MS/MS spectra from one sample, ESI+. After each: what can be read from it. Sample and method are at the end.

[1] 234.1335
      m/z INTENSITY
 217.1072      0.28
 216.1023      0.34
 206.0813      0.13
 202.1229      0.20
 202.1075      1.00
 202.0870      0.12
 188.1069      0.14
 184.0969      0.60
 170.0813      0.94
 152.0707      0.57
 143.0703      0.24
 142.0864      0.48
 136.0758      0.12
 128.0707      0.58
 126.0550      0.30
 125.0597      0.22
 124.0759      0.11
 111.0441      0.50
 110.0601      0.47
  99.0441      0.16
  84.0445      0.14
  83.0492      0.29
Ion C10H20NO5+, likely [M+H]+ of C10H19NO5; structure open. Confidence 0.85. tR 7.5 min.
Annotated peaks: 217.1072: C10H17O5+ (NH3 lost); 202.1075: C9H16NO4+ (CH4O lost); 184.0969: C9H14NO3+ (CH6O2 lost); 170.0813: C8H12NO3+ (C2H8O2 lost); 152.0707: C8H10NO2+ (C2H10O3 lost); 143.0703: C7H11O3+ (C3H9NO2 lost); 142.0864: C7H12NO2+ (C3H8O3 lost); 136.0758: C8H10NO+ (C2H10O4 lost); 128.0707: C6H10NO2+; 126.0550: C6H8NO2+; 125.0597: C7H9O2+; 124.0759: C7H10NO+; 111.0441: C6H7O2+; 110.0601: C6H8NO+; 99.0441: C5H7O2+; 84.0445: C4H6NO+; 83.0492: C5H7O+

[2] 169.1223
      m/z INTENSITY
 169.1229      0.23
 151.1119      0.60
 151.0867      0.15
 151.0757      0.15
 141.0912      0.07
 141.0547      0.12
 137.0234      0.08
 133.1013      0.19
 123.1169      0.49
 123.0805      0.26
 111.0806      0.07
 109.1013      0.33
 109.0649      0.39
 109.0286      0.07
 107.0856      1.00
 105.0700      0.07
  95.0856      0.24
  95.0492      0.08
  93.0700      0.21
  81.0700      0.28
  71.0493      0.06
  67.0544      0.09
Ion C10H17O2+, likely [M+H]+ of C10H16O2; structure open. Confidence 0.92. tR 7.5 min.
Possible structures for C10H16O2 [M+H]+ (probability): diosphenol, CC1=C(O)C(=O)C(C(C)C)CC1 5%; Geranic acid, CC(C)=CCCC(C)=CC(=O)O 5%; Massoia lactone, CCCCCC1CC=CC(=O)O1 4%; none of these 86%
Annotated peaks: 169.1229: precursor; 151.1119: C10H15O+ (H2O lost); 141.0912: C8H13O2+ (C2H4 lost); 133.1013: C10H13+ (2 H2O lost); 123.1169: C9H15+ (CH2O2 lost); 123.0805: C8H11O+ (C2H6O lost); 111.0806: C7H11O+ (C3H6O lost); 109.1013: C8H13+ (C2H4O2 lost); 109.0649: C7H9O+ (C3H8O lost); 107.0856: C8H11+ (C2H6O2 lost); 105.0700: C8H9+ (C2H8O2 lost); 95.0856: C7H11+ (C3H6O2 lost); 95.0492: C6H7O+ (C4H10O lost); 93.0700: C7H9+ (C3H8O2 lost); 81.0700: C6H9+ (C4H8O2 lost); 71.0493: C4H7O+ (C6H10O lost); 67.0544: C5H7+

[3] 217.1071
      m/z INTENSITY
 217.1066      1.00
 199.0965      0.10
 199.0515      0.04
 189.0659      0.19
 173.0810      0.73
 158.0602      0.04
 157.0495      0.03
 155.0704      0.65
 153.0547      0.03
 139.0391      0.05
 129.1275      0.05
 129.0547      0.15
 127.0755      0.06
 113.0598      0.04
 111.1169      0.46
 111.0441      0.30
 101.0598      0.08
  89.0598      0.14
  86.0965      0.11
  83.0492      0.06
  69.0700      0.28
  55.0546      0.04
Level 4: C10H17O5+. tR 7.5 min.
Annotated peaks: 217.1066: precursor; 199.0965: C10H15O4+ (H2O lost); 173.0810: C8H13O4+ (C2H4O lost); 157.0495: C7H9O4+ (C3H8O lost); 155.0704: C8H11O3+ (C2H6O2 lost); 153.0547: C8H9O3+ (C2H8O2 lost); 139.0391: C7H7O3+ (C3H10O2 lost); 129.1275: C8H17O+ (C2O4 lost); 129.0547: C6H9O3+ (C4H8O2 lost); 127.0755: C7H11O2+ (C3H6O3 lost); 113.0598: C6H9O2+; 111.1169: C8H15+; 111.0441: C6H7O2+; 101.0598: C5H9O2+; 89.0598: C4H9O2+; 83.0492: C5H7O+; 69.0700: C5H9+; 55.0546: C4H7+

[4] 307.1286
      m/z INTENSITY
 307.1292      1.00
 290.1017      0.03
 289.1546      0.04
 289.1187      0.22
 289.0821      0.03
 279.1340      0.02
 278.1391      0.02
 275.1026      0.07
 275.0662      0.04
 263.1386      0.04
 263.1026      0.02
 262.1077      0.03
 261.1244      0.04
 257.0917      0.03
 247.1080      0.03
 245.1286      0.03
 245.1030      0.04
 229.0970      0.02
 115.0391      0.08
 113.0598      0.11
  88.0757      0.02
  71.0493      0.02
The ion is C15H19N2O5+. Confidence 0.99. tR 7.6 min.
Annotated peaks: 307.1292: precursor; 290.1017: C15H16NO5+ (NH3 lost); 289.1187: C15H17N2O4+ (H2O lost); 279.1340: C14H19N2O4+ (CO lost); 275.1026: C14H15N2O4+ (CH4O lost); 263.1386: C14H19N2O3+ (CO2 lost); 263.1026: C13H15N2O4+ (C2H4O lost); 262.1077: C14H16NO4+ (CH3NO lost); 261.1244: C14H17N2O3+ (CH2O2 lost); 257.0917: C14H13N2O3+ (CH6O2 lost); 247.1080: C13H15N2O3+ (C2H4O2 lost); 245.1286: C14H17N2O2+ (CH2O3 lost); 229.0970: C13H13N2O2+ (C2H6O3 lost); 115.0391: C5H7O3+; 113.0598: C6H9O2+; 88.0757: C4H10NO+; 71.0493: C4H7O+

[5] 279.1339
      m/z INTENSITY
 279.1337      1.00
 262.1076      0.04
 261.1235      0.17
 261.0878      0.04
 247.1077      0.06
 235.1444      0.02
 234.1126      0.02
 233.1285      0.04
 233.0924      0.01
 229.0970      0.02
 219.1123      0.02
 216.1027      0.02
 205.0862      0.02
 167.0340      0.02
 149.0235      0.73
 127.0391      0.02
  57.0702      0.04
The ion is C14H19N2O4+. Confidence 0.99. tR 7.6 min.
Annotated peaks: 279.1337: precursor; 262.1076: C14H16NO4+ (NH3 lost); 261.1235: C14H17N2O3+ (H2O lost); 247.1077: C13H15N2O3+ (CH4O lost); 233.1285: C13H17N2O2+ (CH2O2 lost); 149.0235: C8H5O3+; 57.0702: C4H9+

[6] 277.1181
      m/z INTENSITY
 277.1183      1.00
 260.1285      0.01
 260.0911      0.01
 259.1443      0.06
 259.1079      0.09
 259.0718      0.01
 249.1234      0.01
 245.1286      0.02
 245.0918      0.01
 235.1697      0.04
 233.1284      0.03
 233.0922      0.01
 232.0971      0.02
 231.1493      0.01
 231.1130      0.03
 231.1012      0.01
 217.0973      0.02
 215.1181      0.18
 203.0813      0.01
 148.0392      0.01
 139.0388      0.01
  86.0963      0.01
The ion is C14H17N2O4+. Confidence 0.99. tR 7.6 min.
Annotated peaks: 277.1183: precursor; 260.0911: C14H14NO4+ (NH3 lost); 259.1079: C14H15N2O3+ (H2O lost); 249.1234: C13H17N2O3+ (CO lost); 245.0918: C13H13N2O3+ (CH4O lost); 233.1284: C13H17N2O2+ (CO2 lost); 233.0922: C12H13N2O3+ (C2H4O lost); 232.0971: C13H14NO3+ (CH3NO lost); 231.1130: C13H15N2O2+ (CH2O2 lost); 217.0973: C12H13N2O2+ (C2H4O2 lost); 215.1181: C13H15N2O+ (CH2O3 lost); 203.0813: C11H11N2O2+ (C3H6O2 lost); 148.0392: C8H6NO2+; 139.0388: C7H7O3+; 86.0963: C5H12N+

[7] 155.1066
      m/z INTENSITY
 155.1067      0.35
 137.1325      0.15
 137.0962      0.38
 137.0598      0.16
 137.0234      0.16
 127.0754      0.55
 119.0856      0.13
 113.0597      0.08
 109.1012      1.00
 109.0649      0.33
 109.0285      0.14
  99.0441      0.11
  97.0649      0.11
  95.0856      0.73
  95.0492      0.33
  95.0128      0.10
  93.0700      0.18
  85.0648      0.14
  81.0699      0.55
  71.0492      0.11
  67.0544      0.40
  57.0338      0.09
Ion C9H15O2+, likely [M+H]+ of C9H14O2; structure open. Confidence 0.81. tR 7.7 min.
Possible structures for C9H14O2 [M+H]+ (probability): 5-pent-1-enyloxolan-2-one, CCCC=CC1CCC(=O)O1 18%; none of these 82%
Annotated peaks: 155.1067: precursor; 137.0962: C9H13O+ (H2O lost); 127.0754: C7H11O2+ (C2H4 lost); 119.0856: C9H11+ (2 H2O lost); 113.0597: C6H9O2+ (C3H6 lost); 109.1012: C8H13+ (CH2O2 lost); 109.0649: C7H9O+ (C2H6O lost); 99.0441: C5H7O2+ (C4H8 lost); 97.0649: C6H9O+ (C3H6O lost); 95.0856: C7H11+ (C2H4O2 lost); 95.0492: C6H7O+ (C3H8O lost); 93.0700: C7H9+ (C2H6O2 lost); 85.0648: C5H9O+ (C4H6O lost); 81.0699: C6H9+ (C3H6O2 lost); 71.0492: C4H7O+ (C5H8O lost); 67.0544: C5H7+ (C4H8O2 lost); 57.0338: C3H5O+ (C6H10O lost)

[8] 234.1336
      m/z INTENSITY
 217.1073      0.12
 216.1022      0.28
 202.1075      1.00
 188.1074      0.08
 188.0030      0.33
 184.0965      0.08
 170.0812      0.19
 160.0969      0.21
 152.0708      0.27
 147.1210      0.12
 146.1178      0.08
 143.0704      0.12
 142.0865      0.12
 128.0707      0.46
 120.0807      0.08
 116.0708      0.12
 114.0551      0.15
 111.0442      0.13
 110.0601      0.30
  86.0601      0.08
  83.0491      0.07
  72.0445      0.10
Ion C10H20NO5+, likely [M+H]+ of C10H19NO5; structure open. Class: Organooxygen compounds. Confidence 0.93. tR 7.8 min.
Annotated peaks: 202.1075: C9H16NO4+ (CH4O lost); 184.0965: C9H14NO3+ (CH6O2 lost); 170.0812: C8H12NO3+ (C2H8O2 lost); 160.0969: C7H14NO3+ (C3H6O2 lost); 152.0708: C8H10NO2+ (C2H10O3 lost); 146.1178: C7H16NO2+ (C3H4O3 lost); 143.0704: C7H11O3+ (C3H9NO2 lost); 142.0865: C7H12NO2+ (C3H8O3 lost); 128.0707: C6H10NO2+; 120.0807: C8H10N+; 116.0708: C5H10NO2+; 114.0551: C5H8NO2+; 111.0442: C6H7O2+; 110.0601: C6H8NO+; 86.0601: C4H8NO+; 83.0491: C5H7O+; 72.0445: C3H6NO+

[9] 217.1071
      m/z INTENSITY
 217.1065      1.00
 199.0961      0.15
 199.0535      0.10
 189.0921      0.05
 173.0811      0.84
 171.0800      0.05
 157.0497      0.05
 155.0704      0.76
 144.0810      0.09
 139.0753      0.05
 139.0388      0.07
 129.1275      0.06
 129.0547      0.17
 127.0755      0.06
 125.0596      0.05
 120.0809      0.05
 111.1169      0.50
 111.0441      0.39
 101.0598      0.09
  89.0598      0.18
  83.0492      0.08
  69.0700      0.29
Ion C10H17O5+, likely [M+H]+ of C10H16O5; structure open. Confidence 0.78. tR 7.9 min.
Possible structures (probability): Lactone G (AA-DEG), O=C1CCCCC(=O)OCCOCCO1 as [M+H]+ 31%; bis(2-hydroxyethyl) hexanedioate, O=C(CCCCC(=O)OCCO)OCCO as [M+H-H2O]+ 8%; none of these 61%
Annotated peaks: 217.1065: precursor; 199.0961: C10H15O4+ (H2O lost); 173.0811: C8H13O4+ (C2H4O lost); 157.0497: C7H9O4+ (C3H8O lost); 155.0704: C8H11O3+ (C2H6O2 lost); 139.0753: C8H11O2+ (C2H6O3 lost); 139.0388: C7H7O3+ (C3H10O2 lost); 129.1275: C8H17O+ (C2O4 lost); 129.0547: C6H9O3+ (C4H8O2 lost); 127.0755: C7H11O2+ (C3H6O3 lost); 125.0596: C7H9O2+ (C3H8O3 lost); 111.1169: C8H15+; 111.0441: C6H7O2+; 101.0598: C5H9O2+; 89.0598: C4H9O2+; 83.0492: C5H7O+; 69.0700: C5H9+

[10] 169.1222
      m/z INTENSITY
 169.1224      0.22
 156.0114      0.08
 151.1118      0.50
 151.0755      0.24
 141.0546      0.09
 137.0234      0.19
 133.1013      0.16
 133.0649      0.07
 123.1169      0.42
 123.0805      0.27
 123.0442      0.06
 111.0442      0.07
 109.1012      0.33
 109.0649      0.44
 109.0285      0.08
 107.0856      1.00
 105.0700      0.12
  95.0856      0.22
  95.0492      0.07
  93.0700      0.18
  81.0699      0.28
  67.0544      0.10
Ion C10H17O2+, likely [M+H]+ of C10H16O2; structure open. Confidence 0.91. tR 7.9 min.
Possible structures for C10H16O2 [M+H]+ (probability): diosphenol, CC1=C(O)C(=O)C(C(C)C)CC1 5%; Geranic acid, CC(C)=CCCC(C)=CC(=O)O 5%; Massoia lactone, CCCCCC1CC=CC(=O)O1 4%; none of these 86%
Annotated peaks: 169.1224: precursor; 151.1118: C10H15O+ (H2O lost); 133.1013: C10H13+ (2 H2O lost); 123.1169: C9H15+ (CH2O2 lost); 123.0805: C8H11O+ (C2H6O lost); 111.0442: C6H7O2+ (C4H10 lost); 109.1012: C8H13+ (C2H4O2 lost); 109.0649: C7H9O+ (C3H8O lost); 107.0856: C8H11+ (C2H6O2 lost); 105.0700: C8H9+ (C2H8O2 lost); 95.0856: C7H11+ (C3H6O2 lost); 95.0492: C6H7O+ (C4H10O lost); 93.0700: C7H9+ (C3H8O2 lost); 81.0699: C6H9+ (C4H8O2 lost); 67.0544: C5H7+

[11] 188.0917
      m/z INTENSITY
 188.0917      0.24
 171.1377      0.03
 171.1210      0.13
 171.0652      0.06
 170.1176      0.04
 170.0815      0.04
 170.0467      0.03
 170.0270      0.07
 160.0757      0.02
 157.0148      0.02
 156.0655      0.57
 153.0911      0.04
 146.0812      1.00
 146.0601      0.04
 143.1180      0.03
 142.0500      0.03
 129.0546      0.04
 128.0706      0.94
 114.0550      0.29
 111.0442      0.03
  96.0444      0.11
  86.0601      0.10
Ion C8H14NO4+, likely [M+H]+ of C8H13NO4; structure open. Confidence 0.88. tR 7.9 min.
Annotated peaks: 188.0917: precursor; 171.0652: C8H11O4+ (NH3 lost); 170.0815: C8H12NO3+ (H2O lost); 156.0655: C7H10NO3+ (CH4O lost); 146.0812: C6H12NO3+ (C2H2O lost); 129.0546: C6H9O3+ (C2H5NO lost); 128.0706: C6H10NO2+ (C2H4O2 lost); 114.0550: C5H8NO2+ (C3H6O2 lost); 96.0444: C5H6NO+ (C3H8O3 lost); 86.0601: C4H8NO+

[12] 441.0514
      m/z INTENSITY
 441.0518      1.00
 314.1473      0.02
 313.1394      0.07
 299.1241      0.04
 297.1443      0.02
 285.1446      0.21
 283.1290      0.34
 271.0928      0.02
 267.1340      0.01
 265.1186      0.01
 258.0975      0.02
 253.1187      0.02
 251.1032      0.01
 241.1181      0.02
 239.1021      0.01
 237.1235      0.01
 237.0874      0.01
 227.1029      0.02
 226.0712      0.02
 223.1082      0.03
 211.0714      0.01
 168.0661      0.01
Unassigned. tR 8.0 min.

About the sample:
Source given for the study: environmental samples
Preparation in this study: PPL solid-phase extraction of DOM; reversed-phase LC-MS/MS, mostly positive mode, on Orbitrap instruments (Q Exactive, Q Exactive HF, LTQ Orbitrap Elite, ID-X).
Sample: extract: PPL solid-phase extraction; material: algae extract 15% in marine DOM; method: laboratory 24
Project: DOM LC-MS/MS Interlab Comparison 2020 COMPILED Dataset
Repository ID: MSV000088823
